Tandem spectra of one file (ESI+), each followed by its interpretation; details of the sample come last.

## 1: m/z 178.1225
58.066;201 [C3H8N+ (loss of C8H8O)]
59.074;16
88.022;10
91.055;143 [C7H7+ (loss of C4H9NO)]
119.049;498 [C8H7O+ (loss of C3H9N)]
178.122;999 [C11H16NO+ precursor]
Composition C11H16NO+; not identified further. Likely class: Benzene and substituted derivatives. RT 6.6 min.
Chance of each structure for C11H16NO [M]+: 34% (3-formylphenyl)methyl-trimethylazanium, C[N+](C)(C)Cc1cccc(C=O)c1; 27% (2-formylphenyl)methyl-trimethylazanium, C[N+](C)(C)Cc1ccccc1C=O; 16% trimethyl(phenacyl)azanium, C[N+](C)(C)CC(=O)c1ccccc1; 4% (4-formylphenyl)methyl-trimethylazanium, C[N+](C)(C)Cc1ccc(C=O)cc1; 19% something else

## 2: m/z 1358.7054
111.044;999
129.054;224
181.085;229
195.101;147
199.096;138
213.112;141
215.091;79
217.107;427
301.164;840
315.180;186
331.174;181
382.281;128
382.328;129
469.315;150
No confident match or formula. RT 6.6 min.

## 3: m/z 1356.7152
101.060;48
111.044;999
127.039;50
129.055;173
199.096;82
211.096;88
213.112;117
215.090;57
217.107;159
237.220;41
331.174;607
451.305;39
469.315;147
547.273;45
Unassigned. RT 6.7 min.

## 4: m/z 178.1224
58.066;191 [C3H8N+ (loss of C8H8O)]
59.074;13
91.055;161 [C7H7+ (loss of C4H9NO)]
119.049;522 [C8H7O+ (loss of C3H9N)]
178.122;999 [C11H16NO+ precursor]
Composition C11H16NO+; not identified further. Likely class: Benzene and substituted derivatives. RT 6.7 min.
Chance of each structure for C11H16NO [M]+: 34% (3-formylphenyl)methyl-trimethylazanium, C[N+](C)(C)Cc1cccc(C=O)c1; 27% (2-formylphenyl)methyl-trimethylazanium, C[N+](C)(C)Cc1ccccc1C=O; 16% trimethyl(phenacyl)azanium, C[N+](C)(C)CC(=O)c1ccccc1; 4% (4-formylphenyl)methyl-trimethylazanium, C[N+](C)(C)Cc1ccc(C=O)cc1; 19% something else

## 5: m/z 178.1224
58.066;193 [C3H8N+ (loss of C8H8O)]
59.074;12
91.055;156 [C7H7+ (loss of C4H9NO)]
92.003;13
119.049;517 [C8H7O+ (loss of C3H9N)]
178.122;999 [C11H16NO+ precursor]
Composition C11H16NO+; not identified further. Likely class: Benzene and substituted derivatives. RT 6.7 min.
Chance of each structure for C11H16NO [M]+: 34% (3-formylphenyl)methyl-trimethylazanium, C[N+](C)(C)Cc1cccc(C=O)c1; 27% (2-formylphenyl)methyl-trimethylazanium, C[N+](C)(C)Cc1ccccc1C=O; 16% trimethyl(phenacyl)azanium, C[N+](C)(C)CC(=O)c1ccccc1; 4% (4-formylphenyl)methyl-trimethylazanium, C[N+](C)(C)Cc1ccc(C=O)cc1; 19% something else

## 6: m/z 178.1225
58.066;157 [C3H8N+ (loss of C8H8O)]
91.055;155 [C7H7+ (loss of C4H9NO)]
92.002;10
119.049;470 [C8H7O+ (loss of C3H9N)]
178.122;999 [C11H16NO+ precursor]
Composition C11H16NO+; not identified further. Likely class: Benzene and substituted derivatives. RT 6.8 min.
Chance of each structure for C11H16NO [M]+: 34% (3-formylphenyl)methyl-trimethylazanium, C[N+](C)(C)Cc1cccc(C=O)c1; 27% (2-formylphenyl)methyl-trimethylazanium, C[N+](C)(C)Cc1ccccc1C=O; 16% trimethyl(phenacyl)azanium, C[N+](C)(C)CC(=O)c1ccccc1; 4% (4-formylphenyl)methyl-trimethylazanium, C[N+](C)(C)Cc1ccc(C=O)cc1; 19% something else

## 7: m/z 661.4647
138.029;64
211.058;53 [C8H12NaO5+]
263.125;17
394.269;17
407.276;134 [C22H40NaO5+]
519.366;527
520.378;17
573.415;27
574.423;37
575.265;19
615.423;247 [C35H60NaO7+ (loss of C2H6O)]
643.456;120 [C37H64NaO7+ (loss of H2O)]
644.461;46
661.465;999 [C37H66NaO8+ precursor]
Likely formula C37H66O8 ([M+Na]+, ion C37H66NaO8+). RT 6.8 min.
Chance of each structure for C37H66O8 [M+Na]+: 9% CCCCCCCCCCCCCCCC(=O)OCC(O)COC(=O)CC=CCC1C(O)CC(O)C1C=CC(O)CCCCC; 7% Bullatalicin, CCCCCCCCCCC(O)C1CCC(C(O)CCC(O)C2CCC(CCCCCCCC(O)CC3=CC(C)OC3=O)O2)O1; 5% CCCCCCCCCCCCCCCC(=O)OC(CO)COC(=O)CC=CCC1C(O)CC(O)C1C=CC(O)CCCCC; 79% something else

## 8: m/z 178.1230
58.066;190 [C3H8N+ (loss of C8H8O)]
59.074;11
91.055;175 [C7H7+ (loss of C4H9NO)]
119.049;547 [C8H7O+ (loss of C3H9N)]
178.123;999 [C11H16NO+ precursor]
Composition C11H16NO+; not identified further. Likely class: Benzene and substituted derivatives. RT 6.9 min.
Chance of each structure for C11H16NO [M]+: 34% (3-formylphenyl)methyl-trimethylazanium, C[N+](C)(C)Cc1cccc(C=O)c1; 27% (2-formylphenyl)methyl-trimethylazanium, C[N+](C)(C)Cc1ccccc1C=O; 16% trimethyl(phenacyl)azanium, C[N+](C)(C)CC(=O)c1ccccc1; 4% (4-formylphenyl)methyl-trimethylazanium, C[N+](C)(C)Cc1ccc(C=O)cc1; 19% something else

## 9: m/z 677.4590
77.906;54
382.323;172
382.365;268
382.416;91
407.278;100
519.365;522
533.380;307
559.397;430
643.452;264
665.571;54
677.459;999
No annotation. RT 6.9 min.

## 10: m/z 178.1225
58.066;209 [C3H8N+ (loss of C8H8O)]
59.074;13
91.055;167 [C7H7+ (loss of C4H9NO)]
119.049;564 [C8H7O+ (loss of C3H9N)]
178.122;999 [C11H16NO+ precursor]
Composition C11H16NO+; not identified further. Likely class: Benzene and substituted derivatives. RT 6.9 min.
Chance of each structure for C11H16NO [M]+: 34% (3-formylphenyl)methyl-trimethylazanium, C[N+](C)(C)Cc1cccc(C=O)c1; 27% (2-formylphenyl)methyl-trimethylazanium, C[N+](C)(C)Cc1ccccc1C=O; 16% trimethyl(phenacyl)azanium, C[N+](C)(C)CC(=O)c1ccccc1; 4% (4-formylphenyl)methyl-trimethylazanium, C[N+](C)(C)Cc1ccc(C=O)cc1; 19% something else

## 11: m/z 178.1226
58.066;195 [C3H8N+ (loss of C8H8O)]
59.074;25
88.022;11
91.055;166 [C7H7+ (loss of C4H9NO)]
119.049;521 [C8H7O+ (loss of C3H9N)]
178.122;999 [C11H16NO+ precursor]
Composition C11H16NO+; not identified further. Likely class: Benzene and substituted derivatives. RT 6.9 min.
Chance of each structure for C11H16NO [M]+: 34% (3-formylphenyl)methyl-trimethylazanium, C[N+](C)(C)Cc1cccc(C=O)c1; 27% (2-formylphenyl)methyl-trimethylazanium, C[N+](C)(C)Cc1ccccc1C=O; 16% trimethyl(phenacyl)azanium, C[N+](C)(C)CC(=O)c1ccccc1; 4% (4-formylphenyl)methyl-trimethylazanium, C[N+](C)(C)Cc1ccc(C=O)cc1; 19% something else

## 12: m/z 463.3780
57.071;193 [C4H9+]
69.070;117 [C5H9+]
71.086;170 [C5H11+]
83.086;126 [C6H11+]
85.102;91 [C6H13+]
97.102;88 [C7H13+]
125.059;90 [C7H9O2+]
127.075;233 [C7H11O2+]
139.075;517 [C8H11O2+]
151.075;88 [C9H11O2+]
177.091;91 [C11H13O2+]
382.377;99
445.366;330 [C29H49O3+ (loss of H2O)]
463.377;999 [C29H51O4+ precursor]
Composition C29H51O4+; not identified further. RT 7.0 min.

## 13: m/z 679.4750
61.022;17
138.029;30
139.038;19 [C5H8NaO3+]
205.156;17 [C12H22NaO+]
207.099;24 [C10H16NaO3+]
211.058;35 [C8H12NaO5+]
335.149;18
407.276;23 [C22H40NaO5+]
517.389;60 [C30H54NaO5+ (loss of C7H14O4)]
519.365;402 [C29H52NaO6+ (loss of C8H16O3)]
533.380;120 [C30H54NaO6+ (loss of C7H14O3)]
620.230;22
645.467;108
679.474;999 [C37H68NaO9+ precursor]
Likely formula C37H68O9 ([M+Na]+, ion C37H68NaO9+). RT 7.0 min.

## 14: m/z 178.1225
58.066;208 [C3H8N+ (loss of C8H8O)]
59.074;24
91.055;177 [C7H7+ (loss of C4H9NO)]
119.049;493 [C8H7O+ (loss of C3H9N)]
178.123;999 [C11H16NO+ precursor]
Composition C11H16NO+; not identified further. Likely class: Benzene and substituted derivatives. RT 7.0 min.
Chance of each structure for C11H16NO [M]+: 34% (3-formylphenyl)methyl-trimethylazanium, C[N+](C)(C)Cc1cccc(C=O)c1; 27% (2-formylphenyl)methyl-trimethylazanium, C[N+](C)(C)Cc1ccccc1C=O; 16% trimethyl(phenacyl)azanium, C[N+](C)(C)CC(=O)c1ccccc1; 4% (4-formylphenyl)methyl-trimethylazanium, C[N+](C)(C)Cc1ccc(C=O)cc1; 19% something else

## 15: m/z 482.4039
53.971;21
87.044;35
89.060;999
92.009;35
93.070;49 [C7H9+]
133.086;473
133.101;146 [C10H13+]
177.112;56
191.143;49 [C13H19O+]
239.148;29
283.174;775 [C12H27O7+ (loss of C13H29N)]
399.153;30
465.376;53
482.401;126 [C25H56NO7+ precursor]
Likely formula C25H52O7 ([M+NH4]+, ion C25H56NO7+). Likely class: Organooxygen compounds. RT 7.0 min.
Chance of each structure for C25H52O7 [M+NH4]+: 28% CCCCCCCCCCCCCOCCOCCOCCOCCOCCOCCO; 6% CCCCCCCCCCCC(C)OCCOCCOCCOCCOCCOCCO (in silico); 66% something else

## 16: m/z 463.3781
57.071;192 [C4H9+]
69.071;68 [C5H9+]
71.086;139 [C5H11+]
83.086;104 [C6H11+]
95.086;58 [C7H11+]
97.101;69 [C7H13+]
125.060;134 [C7H9O2+]
127.075;266 [C7H11O2+]
137.059;117 [C8H9O2+]
139.075;559 [C8H11O2+]
177.091;116 [C11H13O2+]
347.331;61 [C24H43O+ (loss of C5H8O3)]
445.369;398 [C29H49O3+ (loss of H2O)]
463.378;999 [C29H51O4+ precursor]
Composition C29H51O4+; not identified further. RT 7.0 min.

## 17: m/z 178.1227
58.066;210 [C3H8N+ (loss of C8H8O)]
59.074;17
91.055;179 [C7H7+ (loss of C4H9NO)]
119.049;532 [C8H7O+ (loss of C3H9N)]
178.123;999 [C11H16NO+ precursor]
Composition C11H16NO+; not identified further. Likely class: Benzene and substituted derivatives. RT 7.0 min.
Chance of each structure for C11H16NO [M]+: 34% (3-formylphenyl)methyl-trimethylazanium, C[N+](C)(C)Cc1cccc(C=O)c1; 27% (2-formylphenyl)methyl-trimethylazanium, C[N+](C)(C)Cc1ccccc1C=O; 16% trimethyl(phenacyl)azanium, C[N+](C)(C)CC(=O)c1ccccc1; 4% (4-formylphenyl)methyl-trimethylazanium, C[N+](C)(C)Cc1ccc(C=O)cc1; 19% something else

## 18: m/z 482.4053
50.947;23
89.060;999
133.086;506
140.989;28
177.112;61
239.150;32
269.980;30
283.175;835 [C12H27O7+ (loss of C13H29N)]
382.328;92
382.372;98
382.429;31
465.380;53 [C25H53O7+ (loss of NH3)]
482.404;131 [C25H56NO7+ precursor]
Likely formula C25H52O7 ([M+NH4]+, ion C25H56NO7+). Likely class: Organooxygen compounds. RT 7.1 min.
Chance of each structure for C25H52O7 [M+NH4]+: 28% CCCCCCCCCCCCCOCCOCCOCCOCCOCCOCCO; 6% CCCCCCCCCCCC(C)OCCOCCOCCOCCOCCOCCO (in silico); 66% something else

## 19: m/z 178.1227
58.066;201 [C3H8N+ (loss of C8H8O)]
91.055;180 [C7H7+ (loss of C4H9NO)]
119.049;510 [C8H7O+ (loss of C3H9N)]
178.123;999 [C11H16NO+ precursor]
Composition C11H16NO+; not identified further. Likely class: Benzene and substituted derivatives. RT 7.1 min.
Chance of each structure for C11H16NO [M]+: 34% (3-formylphenyl)methyl-trimethylazanium, C[N+](C)(C)Cc1cccc(C=O)c1; 27% (2-formylphenyl)methyl-trimethylazanium, C[N+](C)(C)Cc1ccccc1C=O; 16% trimethyl(phenacyl)azanium, C[N+](C)(C)CC(=O)c1ccccc1; 4% (4-formylphenyl)methyl-trimethylazanium, C[N+](C)(C)Cc1ccc(C=O)cc1; 19% something else

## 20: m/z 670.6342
57.071;92 [C4H9+]
60.045;919 [C2H6NO+]
67.055;107 [C5H7+]
69.070;97 [C5H9+]
81.071;86 [C6H9+]
95.086;98 [C7H11+]
264.268;508 [C18H34N+]
265.253;177 [C18H33O+]
282.279;721 [C18H36NO+]
300.290;239 [C18H38NO2+]
382.360;209
382.404;87 [C25H52NO+]
652.623;999 [C41H82NO4+ (loss of H2O)]
670.632;886 [C41H84NO5+ precursor]
Likely formula C41H83NO5 ([M+H]+, ion C41H84NO5+). Likely class: Sphingolipids. RT 7.1 min.

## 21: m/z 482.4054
89.060;999
133.086;498
177.111;134
283.175;786 [C12H27O7+ (loss of C13H29N)]
465.377;76 [C25H53O7+ (loss of NH3)]
482.407;118 [C25H56NO7+ precursor]
Likely formula C25H52O7 ([M+NH4]+, ion C25H56NO7+). Likely class: Organooxygen compounds. RT 7.1 min.
Chance of each structure for C25H52O7 [M+NH4]+: 28% CCCCCCCCCCCCCOCCOCCOCCOCCOCCOCCO; 6% CCCCCCCCCCCC(C)OCCOCCOCCOCCOCCOCCO (in silico); 66% something else

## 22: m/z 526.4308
50.895;28
89.060;999
133.086;447
177.112;38
327.201;590 [C14H31O8+ (loss of C13H29N)]
354.166;32
371.946;32
382.324;112
382.368;105 [C24H48NO2+ (loss of C3H12O6)]
461.083;36
470.237;36
509.404;45 [C27H57O8+ (loss of NH3)]
526.430;200 [C27H60NO8+ precursor]
Likely formula C27H56O8 ([M+NH4]+, ion C27H60NO8+). Likely class: Organooxygen compounds. RT 7.1 min.
Chance of each structure for C27H56O8 [M+NH4]+: 19% CCCCCCCCCCCCCOCCOCCOCCOCCOCCOCCOCCO; 10% CCCCCCCCCCCC(C)OCCOCCOCCOCCOCCOCCOCCO (in silico); 71% something else

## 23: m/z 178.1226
58.066;204 [C3H8N+ (loss of C8H8O)]
88.022;22
91.055;185 [C7H7+ (loss of C4H9NO)]
119.049;594 [C8H7O+ (loss of C3H9N)]
178.123;999 [C11H16NO+ precursor]
Composition C11H16NO+; not identified further. Likely class: Benzene and substituted derivatives. RT 7.2 min.
Chance of each structure for C11H16NO [M]+: 34% (3-formylphenyl)methyl-trimethylazanium, C[N+](C)(C)Cc1cccc(C=O)c1; 27% (2-formylphenyl)methyl-trimethylazanium, C[N+](C)(C)Cc1ccccc1C=O; 16% trimethyl(phenacyl)azanium, C[N+](C)(C)CC(=O)c1ccccc1; 4% (4-formylphenyl)methyl-trimethylazanium, C[N+](C)(C)Cc1ccc(C=O)cc1; 19% something else

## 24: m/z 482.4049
87.045;22
89.060;999
133.086;486
177.112;128
283.175;754 [C12H27O7+ (loss of C13H29N)]
465.376;77
482.402;111 [C25H56NO7+ precursor]
Likely formula C25H52O7 ([M+NH4]+, ion C25H56NO7+). RT 7.2 min.
Chance of each structure for C25H52O7 [M+NH4]+: 28% CCCCCCCCCCCCCOCCOCCOCCOCCOCCOCCO; 6% CCCCCCCCCCCC(C)OCCOCCOCCOCCOCCOCCO (in silico); 66% something else

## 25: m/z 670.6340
60.045;823 [C2H6NO+]
67.055;69 [C5H7+]
69.070;152 [C5H9+]
83.086;64 [C6H11+]
86.061;159 [C4H8NO+]
97.101;63 [C7H13+]
252.270;63 [C17H34N+]
264.268;370 [C18H34N+]
265.253;71 [C18H33O+]
282.278;584 [C18H36NO+]
300.290;163 [C18H38NO2+]
634.609;208
652.623;999 [C41H82NO4+ (loss of H2O)]
670.636;668 [C41H84NO5+ precursor]
Likely formula C41H83NO5 ([M+H]+, ion C41H84NO5+). Likely class: Sphingolipids. RT 7.2 min.

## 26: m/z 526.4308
71.875;23
89.060;999
133.086;482
177.112;99
327.201;687 [C14H31O8+ (loss of C13H29N)]
434.924;34
509.405;35
526.433;195 [C27H60NO8+ precursor]
Likely formula C27H56O8 ([M+NH4]+, ion C27H60NO8+). Likely class: Organooxygen compounds. RT 7.2 min.
Chance of each structure for C27H56O8 [M+NH4]+: 19% CCCCCCCCCCCCCOCCOCCOCCOCCOCCOCCOCCO; 10% CCCCCCCCCCCC(C)OCCOCCOCCOCCOCCOCCOCCO (in silico); 71% something else

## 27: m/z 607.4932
81.071;230 [C6H9+]
95.086;100 [C7H11+]
109.101;73 [C8H13+]
111.044;145 [C6H7O2+]
137.060;831 [C8H9O2+]
147.116;51 [C11H15+]
203.179;73 [C15H23+]
231.174;104 [C16H23O+]
249.185;105 [C16H25O2+]
277.180;999 [C17H25O3+]
295.190;180 [C17H27O4+]
382.378;52
571.473;70 [C37H63O4+ (loss of 2 H2O)]
589.481;60 [C37H65O5+ (loss of H2O)]
Likely formula C37H66O6 ([M+H]+, ion C37H67O6+). Likely class: Fatty Acyls. RT 7.3 min.

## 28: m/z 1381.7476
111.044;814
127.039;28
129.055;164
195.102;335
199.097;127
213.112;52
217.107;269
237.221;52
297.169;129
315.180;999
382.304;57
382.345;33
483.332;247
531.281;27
No confident match or formula. RT 7.3 min.

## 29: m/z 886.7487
67.055;455 [C5H7+]
81.071;480 [C6H9+]
93.070;335 [C7H9+]
95.086;507 [C7H11+]
105.070;239 [C8H9+]
109.102;242 [C8H13+]
119.085;236 [C9H11+]
121.101;250 [C9H13+]
133.101;301 [C10H13+]
147.117;325 [C11H15+]
259.205;698 [C18H27O+]
575.503;333 [C37H67O4+]
595.472;367
851.711;999 [C55H95O6+ (loss of H2O + NH3)]
Tentative composition C55H100NO7+. RT 7.3 min.

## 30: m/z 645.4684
92.003;39
138.029;76
211.058;40 [C8H12NaO5+]
333.204;34 [C18H30NaO4+]
403.207;90
407.275;166 [C22H40NaO5+]
517.383;102
518.393;211
557.382;91 [C32H54NaO6+ (loss of C5H12O)]
558.423;33
559.395;430 [C32H56NaO6+ (loss of C5H10O)]
599.422;189
627.460;290 [C37H64NaO6+ (loss of H2O)]
645.468;999 [C37H66NaO7+ precursor]
Likely formula C37H66O7 ([M+Na]+, ion C37H66NaO7+). Likely class: Fatty Acyls. RT 7.3 min.
Chance of each structure for C37H66O7 [M+Na]+: 17% Bullatacin, CCCCCCCCCCC(O)C1CCC(C2CCC(C(O)CCCCCCCCCCC(O)CC3=CC(C)OC3=O)O2)O1; 10% Squamocin, CCCCCCC(O)CCCC(O)C1CCC(C2CCC(C(O)CCCCCCCCCCCCC3=CC(C)OC3=O)O2)O1; 10% Bullatacinone, CCCCCCCCCCC(O)C1CCC(C2CCC(C(O)CCCCCCCCCCC3CC(CC(C)=O)C(=O)O3)O2)O1; 9% Squamostatin-D, CCCCCCCCCCC(O)C1CCC(C(O)CCC(O)C2CCC(CCCCCCCCCC3=CC(C)OC3=O)O2)O1; 4% gigantetronenin, CCCCCCCCCCCCC=CCCC(O)C(O)CCC(O)C1CCC(CCCCCC(O)CC2=CC(C)OC2=O)O1; 50% something else

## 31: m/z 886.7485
67.055;584 [C5H7+]
71.086;255 [C5H11+]
81.071;666 [C6H9+]
83.086;245 [C6H11+]
93.070;403 [C7H9+]
95.086;592 [C7H11+]
105.070;243 [C8H9+]
119.086;254 [C9H11+]
133.101;305 [C10H13+]
147.117;376 [C11H15+]
259.205;502 [C18H27O+]
575.500;299
595.471;420
851.710;999 [C55H95O6+ (loss of H2O + NH3)]
Tentative composition C55H100NO7+. RT 7.3 min.

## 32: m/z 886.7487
67.055;473 [C5H7+]
79.055;251 [C6H7+]
81.071;679 [C6H9+]
93.070;360 [C7H9+]
95.086;640 [C7H11+]
105.070;247 [C8H9+]
109.102;253 [C8H13+]
119.086;293 [C9H11+]
133.101;418 [C10H13+]
147.117;269 [C11H15+]
259.206;483 [C18H27O+]
575.501;334 [C37H67O4+]
595.471;385
851.711;999 [C55H95O6+ (loss of H2O + NH3)]
Tentative composition C55H100NO7+. RT 7.4 min.

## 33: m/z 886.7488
67.055;438 [C5H7+]
79.055;211 [C6H7+]
81.070;435 [C6H9+]
93.070;224 [C7H9+]
95.086;446 [C7H11+]
105.070;356 [C8H9+]
109.102;204 [C8H13+]
133.101;248 [C10H13+]
135.117;211 [C10H15+]
259.205;525 [C18H27O+]
571.471;200 [C37H63O4+]
575.500;440
595.473;447
851.712;999 [C55H95O6+ (loss of H2O + NH3)]
Tentative composition C55H100NO7+. RT 7.4 min.

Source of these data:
Species: Persicaria chinensis
Mass spectrometer: Q Exactive
Sample: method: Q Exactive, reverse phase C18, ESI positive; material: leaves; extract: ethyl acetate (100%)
Title: sdiv ecometabolomics toydataset
Accession: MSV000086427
